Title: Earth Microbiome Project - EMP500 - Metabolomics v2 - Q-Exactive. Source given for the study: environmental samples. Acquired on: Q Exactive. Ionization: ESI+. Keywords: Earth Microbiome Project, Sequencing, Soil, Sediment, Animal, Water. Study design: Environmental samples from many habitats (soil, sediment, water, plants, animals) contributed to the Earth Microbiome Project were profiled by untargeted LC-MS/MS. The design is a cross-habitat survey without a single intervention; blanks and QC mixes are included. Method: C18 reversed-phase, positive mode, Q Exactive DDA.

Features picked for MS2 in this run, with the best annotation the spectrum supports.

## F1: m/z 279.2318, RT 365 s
# main peaks (>10%)
81.0700 [C6H9+ (C12H22O2 lost)]	95.0855 [C7H11+ (C11H20O2 lost)]	67.0545 [C5H7+]	279.2318 [C18H31O2+ precursor]	109.1011 [C8H13+ (C10H18O2 lost)]	57.0703 [C4H9+]	71.0858 [C5H11+]	123.1165 [C9H15+ (C9H16O2 lost)]	141.1270 [C9H17O+ (C9H14O lost)]	121.1010 [C9H13+ (C9H18O2 lost)]	137.1325 [C10H17+ (C8H14O2 lost)]	107.0855 [C8H11+ (C10H20O2 lost)]	135.1167 [C10H15+ (C8H16O2 lost)]	93.0698 [C7H9+ (C11H22O2 lost)]	149.0234	69.0701 [C5H9+]	83.0857 [C6H11+ (C12H20O2 lost)]	173.1323
Ion formula C18H31O2+; adduct and structure open. Class: Fatty Acyls. Estimated probability 1.00.

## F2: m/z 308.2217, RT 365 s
# main peaks (>10%)
192.1382 [C12H18NO+ (C6H12O2 lost)]	290.2113 [C18H28NO2+ (H2O lost)]	164.1070 [C10H14NO+ (C8H16O2 lost)]	71.0858 [C5H11+]	99.0803 [C6H11O+]
# other peaks (<10%)
308.2224 [C18H30NO3+ precursor]	80.0496 [C5H6N+]	107.0853 [C8H11+]	125.0959 [C8H13O+ (C10H17NO2 lost)]	97.1011 [C7H13+]
C18H30NO3+; most likely C18H29NO3 as [M+H]+. No structure assigned. Estimated probability 0.96.
Possible structures for C18H29NO3 [M+H]+ (probability): CCCCCc1ccc(C(=O)CCCCCCCC(=O)O)[nH]1 (in silico) (0.18); none of these (0.82)

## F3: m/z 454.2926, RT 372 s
# main peaks (>10%)
313.2738 [C19H37O3+ (C2H8NO4P lost)]	62.0604 [C2H8NO+]	282.2788 [C18H36NO+ (C3H9O6P lost)]	71.0859 [C5H11+]
# other peaks (<10%)
309.3840	63.0308	73.8918
[M+H]+ of LPE 16:0, C21H44NO7P (rule-based lipid annotation).

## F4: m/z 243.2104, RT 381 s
# main peaks (>10%)
243.2105 [C18H27+ precursor]	131.0850 [C10H11+ (C8H16 lost)]	173.1320 [C13H17+ (C5H10 lost)]	187.1483 [C14H19+ (C4H8 lost)]	159.1168 [C12H15+ (C6H12 lost)]	145.1008 [C11H13+ (C7H14 lost)]	161.1321 [C12H17+ (C6H10 lost)]
# other peaks (<10%)
201.1631 [C15H21+ (C3H6 lost)]	133.1011 [C10H13+ (C8H14 lost)]	105.0700 [C8H9+ (C10H18 lost)]	81.0701 [C6H9+ (C12H18 lost)]	117.0701 [C9H9+ (C9H18 lost)]	135.1166 [C10H15+ (C8H12 lost)]	119.0854 [C9H11+ (C9H16 lost)]	107.0852 [C8H11+ (C10H16 lost)]	91.0539 [C7H7+ (C11H20 lost)]	121.1007 [C9H13+ (C9H14 lost)]	93.0694 [C7H9+ (C11H18 lost)]
Ion formula C18H27+; adduct and structure open. Estimated probability 1.00.

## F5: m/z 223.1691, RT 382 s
# main peaks (>10%)
95.0855 [C7H11+ (C7H12O2 lost)]	81.0700 [C6H9+ (C8H14O2 lost)]	67.0545 [C5H7+ (C9H16O2 lost)]	109.1010 [C8H13+ (C6H10O2 lost)]	223.1693 [C14H23O2+ precursor]	107.0853 [C8H11+ (C6H12O2 lost)]	121.1010 [C9H13+ (C5H10O2 lost)]	187.1480 [C14H19+ (2 H2O lost)]
# other peaks (<10%)
163.1473 [C12H19+ (C2H4O2 lost)]	93.0698 [C7H9+ (C7H14O2 lost)]	131.0857	167.0857	79.0543 [C6H7+ (C8H16O2 lost)]	149.0963 [C10H13O+ (C4H10O lost)]	205.1588 [C14H21O+ (H2O lost)]	123.1163 [C9H15+ (C5H8O2 lost)]	145.1009	185.7759
Ion formula C14H23O2+; adduct and structure open. Estimated probability 1.00.

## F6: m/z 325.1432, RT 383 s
# main peaks (>10%)
223.0752 [C15H11O2+ (C5H10O2 lost)]	233.0595	195.0802 [C14H11O+ (C6H10O3 lost)]	167.0854 [C13H11+ (C7H10O4 lost)]	251.1064 [C17H15O2+ (C3H6O2 lost)]	251.0701 [C16H11O3+ (C4H10O lost)]	205.0643 [C15H9O+ (C5H12O3 lost)]	179.0855 [C14H11+ (C6H10O4 lost)]
# other peaks (<10%)
129.0695 [C10H9+ (C10H12O4 lost)]	178.0767	177.0706 [C14H9+ (C6H12O4 lost)]	145.0284 [C9H5O2+ (C11H16O2 lost)]	168.9774	288.7744	199.8530	50.0789	55.0345	53.9721
Ion formula C20H21O4+; adduct and structure open. Estimated probability 0.99.

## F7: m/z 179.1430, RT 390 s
# main peaks (>10%)
179.1429 [C12H19O+ precursor]	81.0700 [C6H9+ (C6H10O lost)]	95.0855 [C7H11+ (C5H8O lost)]	67.0545 [C5H7+ (C7H12O lost)]	79.0544 [C6H7+ (C6H12O lost)]	91.0542 [C7H7+ (C5H12O lost)]	93.0698 [C7H9+ (C5H10O lost)]	97.0648 [C6H9O+ (C6H10 lost)]	119.0854 [C9H11+ (C3H8O lost)]	133.1010 [C10H13+ (C2H6O lost)]	83.0492 [C5H7O+ (C7H12 lost)]	161.1324 [C12H17+ (H2O lost)]	105.0698 [C8H9+ (C4H10O lost)]	83.0856 [C6H11+ (C6H8O lost)]	81.0336 [C5H5O+ (C7H14 lost)]	55.0547 [C4H7+ (C8H12O lost)]	113.0959 [C7H13O+ (C5H6 lost)]	109.1011 [C8H13+ (C4H6O lost)]
Ion formula C12H19O+; adduct and structure open. Estimated probability 0.99.

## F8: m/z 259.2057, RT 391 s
# main peaks (>10%)
259.2054 [C18H27O+ precursor]	189.1272 [C13H17O+ (C5H10 lost)]	145.1009 [C11H13+ (C7H14O lost)]	105.0700 [C8H9+ (C10H18O lost)]	117.0699 [C9H9+ (C9H18O lost)]	159.1167 [C12H15+ (C6H12O lost)]	157.1007 [C12H13+ (C6H14O lost)]	133.0644 [C9H9O+ (C9H18 lost)]	147.1166 [C11H15+ (C7H12O lost)]	143.0853 [C11H11+ (C7H16O lost)]	55.0547 [C4H7+]	131.0857 [C10H11+ (C8H16O lost)]	133.1011 [C10H13+ (C8H14O lost)]	129.0698 [C10H9+ (C8H18O lost)]	241.1947 [C18H25+ (H2O lost)]	83.0856 [C6H11+ (C12H16O lost)]	119.0856 [C9H11+ (C9H16O lost)]	161.1322 [C12H17+ (C6H10O lost)]
Ion formula C18H27O+; adduct and structure open. Estimated probability 1.00.

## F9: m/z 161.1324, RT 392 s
# main peaks (>10%)
161.1324 [C12H17+ precursor]	119.0855 [C9H11+ (C3H6 lost)]	91.0541 [C7H7+ (C5H10 lost)]	133.1010 [C10H13+ (C2H4 lost)]	105.0698 [C8H9+ (C4H8 lost)]	79.0544 [C6H7+ (C6H10 lost)]	81.0699 [C6H9+ (C6H8 lost)]	93.0698 [C7H9+ (C5H8 lost)]
# other peaks (<10%)
67.0546 [C5H7+ (C7H10 lost)]	95.0855 [C7H11+ (C5H6 lost)]	107.0854 [C8H11+ (C4H6 lost)]	69.0700 [C5H9+ (C7H8 lost)]	83.0856 [C6H11+ (C6H6 lost)]	55.0547 [C4H7+ (C8H10 lost)]	117.0697 [C9H9+ (C3H8 lost)]	88.0093	119.9562	118.1206
Ion formula C12H17+; adduct and structure open. Estimated probability 0.99.

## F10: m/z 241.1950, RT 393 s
# main peaks (>10%)
241.1948 [C18H25+ precursor]	185.1324 [C14H17+ (C4H8 lost)]	173.1325 [C13H17+ (C5H8 lost)]	199.1478 [C15H19+ (C3H6 lost)]	129.0697 [C10H9+ (C8H16 lost)]	171.1163 [C13H15+ (C5H10 lost)]	131.0854 [C10H11+ (C8H14 lost)]	117.0696 [C9H9+ (C9H16 lost)]	143.0858 [C11H11+ (C7H14 lost)]
# other peaks (<10%)
147.1171 [C11H15+ (C7H10 lost)]	161.1322 [C12H17+ (C6H8 lost)]	157.1009 [C12H13+ (C6H12 lost)]	69.0702 [C5H9+ (C13H16 lost)]	91.0541 [C7H7+ (C11H18 lost)]	57.0703 [C4H9+ (C14H16 lost)]	187.1481 [C14H19+ (C4H6 lost)]	78.9999	57.0553
Ion formula C18H25+; adduct and structure open. Estimated probability 0.99.

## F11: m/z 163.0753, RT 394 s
# main peaks (>10%)
105.0335 [C7H5O+ (C3H6O lost)]	163.0754 [C10H11O2+ precursor]
# other peaks (<10%)
113.9634
Ion formula C10H11O2+; adduct and structure open. Estimated probability 1.00.

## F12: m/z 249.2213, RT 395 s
# main peaks (>10%)
249.2214 [C17H29O+ precursor]	81.0337 [C5H5O+ (C12H24 lost)]	151.1115 [C10H15O+ (C7H14 lost)]	81.0700 [C6H9+ (C11H20O lost)]	69.0703 [C5H9+ (C12H20O lost)]	95.0491 [C6H7O+ (C11H22 lost)]	67.0546 [C5H7+ (C12H22O lost)]	79.0543 [C6H7+ (C11H22O lost)]	93.0699 [C7H9+ (C10H20O lost)]	55.0548 [C4H7+ (C13H22O lost)]	107.0855 [C8H11+ (C9H18O lost)]	109.1014 [C8H13+ (C9H16O lost)]	95.0855 [C7H11+ (C10H18O lost)]	133.1012 [C10H13+ (C7H16O lost)]	105.0700 [C8H9+ (C9H20O lost)]	165.1269 [C11H17O+ (C6H12 lost)]	231.2105 [C17H27+ (H2O lost)]	121.1009 [C9H13+ (C8H16O lost)]
Ion formula C17H29O+; adduct and structure open. Estimated probability 1.00.

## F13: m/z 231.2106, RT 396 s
# main peaks (>10%)
231.2107 [C17H27+ precursor]	93.0699 [C7H9+ (C10H18 lost)]	161.1323 [C12H17+ (C5H10 lost)]	133.1010 [C10H13+ (C7H14 lost)]	147.1166 [C11H15+ (C6H12 lost)]	149.1324 [C11H17+ (C6H10 lost)]	81.0700 [C6H9+ (C11H18 lost)]	119.0854 [C9H11+ (C8H16 lost)]	107.0857 [C8H11+ (C9H16 lost)]	91.0542 [C7H7+ (C10H20 lost)]	121.1012 [C9H13+ (C8H14 lost)]	105.0698 [C8H9+ (C9H18 lost)]	67.0545 [C5H7+ (C12H20 lost)]	95.0855 [C7H11+ (C10H16 lost)]	135.1167 [C10H15+ (C7H12 lost)]	175.1477 [C13H19+ (C4H8 lost)]	79.0543 [C6H7+ (C11H20 lost)]	109.1010 [C8H13+ (C9H14 lost)]
Ion formula C17H27+; adduct and structure open. Estimated probability 1.00.

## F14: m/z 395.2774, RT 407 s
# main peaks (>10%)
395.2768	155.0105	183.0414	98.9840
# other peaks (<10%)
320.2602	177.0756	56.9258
Unassigned.

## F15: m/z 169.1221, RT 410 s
# main peaks (>10%)
169.1222 [C10H17O2+ precursor]	71.0130 [C3H3O2+ (C7H14 lost)]	113.0596 [C6H9O2+ (C4H8 lost)]	99.0440 [C5H7O2+ (C5H10 lost)]	81.0700 [C6H9+ (C4H8O2 lost)]	68.9974 [C3HO2+ (C7H16 lost)]	57.0702 [C4H9+ (C6H8O2 lost)]	55.0547 [C4H7+ (C6H10O2 lost)]
# other peaks (<10%)
127.0751 [C7H11O2+ (C3H6 lost)]	67.0545 [C5H7+ (C5H10O2 lost)]	69.0701 [C5H9+ (C5H8O2 lost)]	71.0493 [C4H7O+ (C6H10O lost)]	81.0335 [C5H5O+ (C5H12O lost)]	107.0855 [C8H11+ (C2H6O2 lost)]	109.0645 [C7H9O+ (C3H8O lost)]	109.1012 [C8H13+ (C2H4O2 lost)]	83.0491 [C5H7O+ (C5H10O lost)]	83.0854 [C6H11+ (C4H6O2 lost)]
Ion formula C10H17O2+; adduct and structure open. Estimated probability 1.00.

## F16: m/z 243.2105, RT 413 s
# main peaks (>10%)
243.2106 [C18H27+ precursor]	173.1323 [C13H17+ (C5H10 lost)]	131.0854 [C10H11+ (C8H16 lost)]	159.1166 [C12H15+ (C6H12 lost)]	119.0853 [C9H11+ (C9H16 lost)]	145.1010 [C11H13+ (C7H14 lost)]	187.1485 [C14H19+ (C4H8 lost)]
# other peaks (<10%)
133.1009 [C10H13+ (C8H14 lost)]	161.1318 [C12H17+ (C6H10 lost)]	121.1008 [C9H13+ (C9H14 lost)]	147.1169 [C11H15+ (C7H12 lost)]	105.0702 [C8H9+ (C10H18 lost)]	127.8779	103.9747
Ion formula C18H27+; adduct and structure open. Estimated probability 1.00.

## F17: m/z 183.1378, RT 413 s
# main peaks (>10%)
183.1377 [C11H19O2+ precursor]	71.0130 [C3H3O2+ (C8H16 lost)]	113.0596 [C6H9O2+ (C5H10 lost)]	57.0703 [C4H9+ (C7H10O2 lost)]	81.0699 [C6H9+ (C5H10O2 lost)]	99.0440 [C5H7O2+ (C6H12 lost)]	95.0854 [C7H11+ (C4H8O2 lost)]	55.0547 [C4H7+ (C7H12O2 lost)]	127.0752 [C7H11O2+ (C4H8 lost)]	68.9973 [C3HO2+ (C8H18 lost)]
# other peaks (<10%)
69.0701 [C5H9+ (C6H10O2 lost)]	67.0545 [C5H7+ (C6H12O2 lost)]	81.0336 [C5H5O+ (C6H14O lost)]	97.1012 [C7H13+ (C4H6O2 lost)]	71.0494 [C4H7O+ (C7H12O lost)]	71.0857 [C5H11+ (C6H8O2 lost)]	93.0698 [C7H9+ (C4H10O2 lost)]	79.0543 [C6H7+ (C5H12O2 lost)]
Ion formula C11H19O2+; adduct and structure open. Estimated probability 1.00.

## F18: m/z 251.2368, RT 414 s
# main peaks (>10%)
95.0854 [C7H11+ (C10H20O lost)]	169.1585 [C11H21O+ (C6H10 lost)]	251.2367 [C17H31O+ precursor]	81.0700 [C6H9+ (C11H22O lost)]	109.1011 [C8H13+ (C9H18O lost)]	67.0545 [C5H7+ (C12H24O lost)]	57.0339 [C3H5O+ (C14H26 lost)]	57.0703 [C4H9+ (C13H22O lost)]	71.0857 [C5H11+ (C12H20O lost)]	69.0701 [C5H9+ (C12H22O lost)]	121.1010 [C9H13+ (C8H18O lost)]	83.0856 [C6H11+ (C11H20O lost)]	55.0547 [C4H7+ (C13H24O lost)]	97.1011 [C7H13+ (C10H18O lost)]	141.1272 [C9H17O+ (C8H14 lost)]	93.0698 [C7H9+ (C10H22O lost)]	135.1167 [C10H15+ (C7H16O lost)]
# other peaks (<10%)
151.1479 [C11H19+ (C6H12O lost)]
Ion formula C17H31O+; adduct and structure open. Class: Organooxygen compounds. Estimated probability 1.00.

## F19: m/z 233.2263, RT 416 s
# main peaks (>10%)
121.1011 [C9H13+ (C8H16 lost)]	233.2257 [C17H29+ precursor]	135.1166 [C10H15+ (C7H14 lost)]	81.0700 [C6H9+ (C11H20 lost)]	67.0545 [C5H7+ (C12H22 lost)]	95.0855 [C7H11+ (C10H18 lost)]	93.0698 [C7H9+ (C10H20 lost)]	149.1324 [C11H17+ (C6H12 lost)]	107.0854 [C8H11+ (C9H18 lost)]	109.1011 [C8H13+ (C9H16 lost)]	79.0543 [C6H7+ (C11H22 lost)]	151.1483 [C11H19+ (C6H10 lost)]	217.1586	137.1323 [C10H17+ (C7H12 lost)]	133.0649	163.1482 [C12H19+ (C5H10 lost)]	57.0703 [C4H9+ (C13H20 lost)]
# other peaks (<10%)
83.0855 [C6H11+ (C11H18 lost)]
Ion formula C17H29+; adduct and structure open. Estimated probability 1.00.

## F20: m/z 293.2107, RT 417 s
# main peaks (>10%)
151.1116 [C10H15O+ (C8H14O2 lost)]	293.2110 [C18H29O3+ precursor]	95.0489 [C6H7O+ (C12H22O2 lost)]	223.1317	275.1996 [C18H27O2+ (H2O lost)]	95.0855 [C7H11+ (C11H18O3 lost)]	163.1115 [C11H15O+ (C7H14O2 lost)]	71.0857 [C5H11+]
# other peaks (<10%)
177.1266 [C12H17O+ (C6H12O2 lost)]	81.0339 [C5H5O+]	81.0699 [C6H9+]	268.0068	200.9586	111.0803 [C7H11O+ (C11H18O2 lost)]	107.0857 [C8H11+ (C10H18O3 lost)]	99.0798 [C6H11O+ (C12H18O2 lost)]	93.0698 [C7H9+]	55.0184 [C3H3O+]
Ion formula C18H29O3+; adduct and structure open. Estimated probability 1.00.

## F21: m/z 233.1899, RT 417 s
# main peaks (>10%)
233.1902 [C16H25O+ precursor]	121.1010 [C9H13+ (C7H12O lost)]	135.1167 [C10H15+ (C6H10O lost)]	81.0700 [C6H9+ (C10H16O lost)]	95.0855 [C7H11+ (C9H14O lost)]	67.0545 [C5H7+ (C11H18O lost)]	107.0856 [C8H11+ (C8H14O lost)]	93.0699 [C7H9+ (C9H16O lost)]	149.1324 [C11H17+ (C5H8O lost)]	79.0544 [C6H7+ (C10H18O lost)]	133.0645 [C9H9O+ (C7H16 lost)]	109.1013 [C8H13+ (C8H12O lost)]	151.1479 [C11H19+ (C5H6O lost)]
# other peaks (<10%)
137.1323 [C10H17+ (C6H8O lost)]	217.1592 [C15H21O+ (CH4 lost)]	57.0702 [C4H9+ (C12H16O lost)]	163.1483 [C12H19+ (C4H6O lost)]	123.1167 [C9H15+ (C7H10O lost)]
Ion formula C16H25O+; adduct and structure open. Estimated probability 1.00.
Possible structures for C16H24O [M+H]+ (probability): 1-(2,6,6-Trimethyl-2-cyclohexen-1-yl)-1,6-heptadien-3-one, C=CCCC(=O)C=CC1C(C)=CCCC1(C)C (0.07); 2,6-ditert-butyl-4-ethenylphenol, C=Cc1cc(C(C)(C)C)c(O)c(C(C)(C)C)c1 (0.05); none of these (0.88)

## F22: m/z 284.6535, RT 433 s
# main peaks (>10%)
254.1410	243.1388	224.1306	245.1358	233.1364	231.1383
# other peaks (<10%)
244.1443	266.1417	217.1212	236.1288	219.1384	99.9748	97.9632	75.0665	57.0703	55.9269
No confident match or formula.

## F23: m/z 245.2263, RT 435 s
# main peaks (>10%)
245.2259 [C18H29+ precursor]	133.1012 [C10H13+ (C8H16 lost)]	147.1164 [C11H15+ (C7H14 lost)]	119.0854 [C9H11+ (C9H18 lost)]	161.1323 [C12H17+ (C6H12 lost)]	121.1010 [C9H13+ (C9H16 lost)]	175.1478 [C13H19+ (C5H10 lost)]	189.1639 [C14H21+ (C4H8 lost)]	91.0542 [C7H7+ (C11H22 lost)]	95.0853 [C7H11+ (C11H18 lost)]	81.0700 [C6H9+ (C12H20 lost)]	93.0698 [C7H9+ (C11H20 lost)]	105.0700 [C8H9+ (C10H20 lost)]	149.1319 [C11H17+ (C7H12 lost)]	135.1162 [C10H15+ (C8H14 lost)]	163.1475 [C12H19+ (C6H10 lost)]
# other peaks (<10%)
67.0546 [C5H7+ (C13H22 lost)]	107.0853 [C8H11+ (C10H18 lost)]
Ion formula C18H29+; adduct and structure open. Estimated probability 1.00.

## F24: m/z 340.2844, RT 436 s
# main peaks (>10%)
340.2842 [C20H38NO3+ precursor]	60.0448 [C2H6NO+]	298.2736 [C18H36NO2+ (C2H2O lost)]	69.0701 [C5H9+]	83.0856 [C6H11+]	280.2634 [C18H34NO+ (C2H4O2 lost)]	97.1011 [C7H13+]	142.1588 [C9H20N+ (C11H18O3 lost)]
# other peaks (<10%)
95.0854 [C7H11+]	81.0700 [C6H9+]	109.1010 [C8H13+]	263.2368 [C18H31O+ (C2H7NO2 lost)]	133.1009 [C10H13+]	55.0547 [C4H7+]	67.0545 [C5H7+]	111.1168 [C8H15+]	322.2741 [C20H36NO2+ (H2O lost)]	123.1167 [C9H15+]
C20H38NO3+; most likely C20H37NO3 as [M+H]+. No structure assigned. Estimated probability 0.80.

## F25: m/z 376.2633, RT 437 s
# main peaks (>10%)
86.0600 [C4H8NO+]	376.2634 [C26H34NO+ precursor]	119.0854 [C9H11+]	185.1322 [C14H17+ (C12H17NO lost)]	98.0599 [C5H8NO+]	159.1168 [C12H15+]	145.1008 [C11H13+]	157.1010 [C12H13+]	117.0698 [C9H9+]	249.1638 [C19H21+ (C7H13NO lost)]	131.0853 [C10H11+]
# other peaks (<10%)
112.0755 [C6H10NO+]	143.0851 [C11H11+]	84.0445 [C4H6NO+]	112.0936	98.9603	51.9867
Tentative composition C26H34NO+. Estimated probability 0.58.

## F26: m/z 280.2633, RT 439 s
# main peaks (>10%)
95.0854 [C7H11+ (C11H23NO lost)]	263.2366 [C18H31O+ (NH3 lost)]	280.2635 [C18H34NO+ precursor]	81.0700 [C6H9+ (C12H25NO lost)]	245.2259 [C18H29+ (H2O + NH3 lost)]	109.1010 [C8H13+ (C10H21NO lost)]	83.0856 [C6H11+ (C12H23NO lost)]	69.0701 [C5H9+]	97.1011 [C7H13+ (C11H21NO lost)]	67.0545 [C5H7+]	121.1011 [C9H13+ (C9H21NO lost)]	123.1167 [C9H15+ (C9H19NO lost)]	133.1009 [C10H13+ (C8H21NO lost)]	147.1165 [C11H15+ (C7H19NO lost)]	55.0547 [C4H7+]	135.1167 [C10H15+ (C8H19NO lost)]	114.0912 [C6H12NO+ (C12H22 lost)]	163.1475 [C12H19+ (C6H15NO lost)]
Ion formula C18H34NO+; adduct and structure open. Class: Fatty Acyls. Estimated probability 1.00.

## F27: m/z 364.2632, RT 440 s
# main peaks (>10%)
86.0601 [C4H8NO+]	364.2622 [C25H34NO+ precursor]	119.0854 [C9H11+]	159.1168 [C12H15+]	173.1326 [C13H17+ (C12H17NO lost)]
# other peaks (<10%)
98.0599 [C5H8NO+]	145.1006	336.2195
Ion formula C25H34NO+; adduct and structure open. Estimated probability 0.96.

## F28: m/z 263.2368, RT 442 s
# main peaks (>10%)
263.2365 [C18H31O+ precursor]	81.0699 [C6H9+ (C12H22O lost)]	95.0854 [C7H11+ (C11H20O lost)]	109.1011 [C8H13+ (C10H18O lost)]	67.0545 [C5H7+ (C13H24O lost)]	245.2261 [C18H29+ (H2O lost)]	123.1167 [C9H15+ (C9H16O lost)]	121.1010 [C9H13+ (C9H18O lost)]	83.0854 [C6H11+ (C12H20O lost)]	175.1486 [C13H19+ (C5H12O lost)]	133.1012 [C10H13+ (C8H18O lost)]	93.0697 [C7H9+ (C11H22O lost)]	107.0856 [C8H11+ (C10H20O lost)]	135.1166 [C10H15+ (C8H16O lost)]	149.1328 [C11H17+ (C7H14O lost)]	161.1319 [C12H17+ (C6H14O lost)]	165.1633 [C12H21+ (C6H10O lost)]	57.0703 [C4H9+]
Ion formula C18H31O+; adduct and structure open. Class: Fatty Acyls. Estimated probability 1.00.

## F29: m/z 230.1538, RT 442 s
# main peaks (>10%)
145.1010 [C11H13+ (C4H7NO lost)]	86.0600 [C4H8NO+ (C11H12 lost)]	119.0854 [C9H11+ (C6H9NO lost)]	117.0699 [C9H9+ (C6H11NO lost)]
# other peaks (<10%)
98.0599
Ion formula C15H20NO+; adduct and structure open. Estimated probability 0.99.
